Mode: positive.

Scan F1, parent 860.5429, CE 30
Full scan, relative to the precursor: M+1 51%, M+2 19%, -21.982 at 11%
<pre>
67.0549 / 6.9 C5H7+
79.0549 / 8.5 C6H7+
81.0704 / 5.7 C6H9+
86.0970 / 6.2 C5H12N+
91.0547 / 9.1 C7H7+
92.1056 / 3.5
93.0703 / 4.7 C7H9+
95.0860 / 9.4 C7H11+
105.0702 / 6.7 C8H9+
109.1014 / 3.8
119.0861 / 8.8 C9H11+
133.1015 / 3.9
184.0733 / 100.0 C5H15NO4P+
389.3030 / 7.8
675.5301 / 12.8
723.5543 / 3.8
784.5899 / 4.1
798.2946 / 3.5
</pre>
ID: [M+H]+ of PS 42:8, C48H78NO10P. Estimated probability 0.96. Observed at 2.7 min.

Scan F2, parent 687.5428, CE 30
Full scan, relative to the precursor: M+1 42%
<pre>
86.0971 / 6.5 C5H12N+
184.0732 / 100.0 C5H15NO4P+
291.0675 / 4.3
401.2354 / 4.0
405.7482 / 3.9
</pre>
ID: Level 3: SM 33:2;O2 | C38H75N2O6P | [M+H]+. Observed at 2.7 min.

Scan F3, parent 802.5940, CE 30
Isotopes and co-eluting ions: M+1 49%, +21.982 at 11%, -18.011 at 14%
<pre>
86.0970 / 5.8 C5H12N+
125.0000 / 2.8
184.0732 / 100.0 C5H15NO4P+
</pre>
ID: [M+H]+ of PC 36:2;O, C44H84NO9P. Estimated probability 0.93. Observed at 2.7 min.

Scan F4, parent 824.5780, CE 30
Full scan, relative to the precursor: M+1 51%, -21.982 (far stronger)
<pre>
86.0970 / 10.3 C5H12N+
92.0994 / 7.6
92.1044 / 15.0
97.0792 / 8.9
146.9813 / 11.4 C2H5NaO4P+
154.0988 / 7.2
184.0731 / 100.0
368.0023 / 7.0
473.2853 / 7.5
501.9013 / 7.1
641.5076 / 24.5
765.5033 / 9.0 C41H75NaO9P+ (C3H9N lost)
</pre>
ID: The ion is C44H84NNaO9P+. Likely class: Glycerophospholipids. Another ion of the same compound would help confirm this. Estimated probability 0.98. Observed at 2.7 min.

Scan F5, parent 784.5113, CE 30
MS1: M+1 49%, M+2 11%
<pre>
57.0708 / 11.1 C4H9+
67.0550 / 6.2 C5H7+
71.0862 / 9.8 C5H11+
79.0549 / 6.6 C6H7+
81.0706 / 6.7 C6H9+
83.0859 / 5.6 C6H11+
85.1019 / 7.5 C6H13+
86.0970 / 7.7 C5H12N+
91.0547 / 9.4 C7H7+
92.1038 / 4.9
95.0859 / 12.9 C7H11+
109.1015 / 6.3 C8H13+
119.0858 / 6.9 C9H11+
133.1011 / 5.3 C10H13+
184.0732 / 100.0 C5H15NO4P+
203.1792 / 6.6 C15H23+
313.2734 / 34.7 C19H37O3+
599.5018 / 24.0
</pre>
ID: [M+H]+ of PS 36:4, C42H74NO10P. Estimated probability 0.95. Observed at 2.7 min.

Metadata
Organism or sample type: Homo sapiens
Mass spectrometer: Thermo Q Exactive Orbitrap
Study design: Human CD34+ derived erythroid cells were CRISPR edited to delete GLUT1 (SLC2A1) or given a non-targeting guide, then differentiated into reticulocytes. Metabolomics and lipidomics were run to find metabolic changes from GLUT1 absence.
This injection: extract: MeOH:MeCN:H2O (5:3:2); method: lipidomics, positive mode; material: cultured CD34+-derived reticulocytes
Dataset: Complete absence of GLUT1 does not impair human terminal erythroid differentiation
Repository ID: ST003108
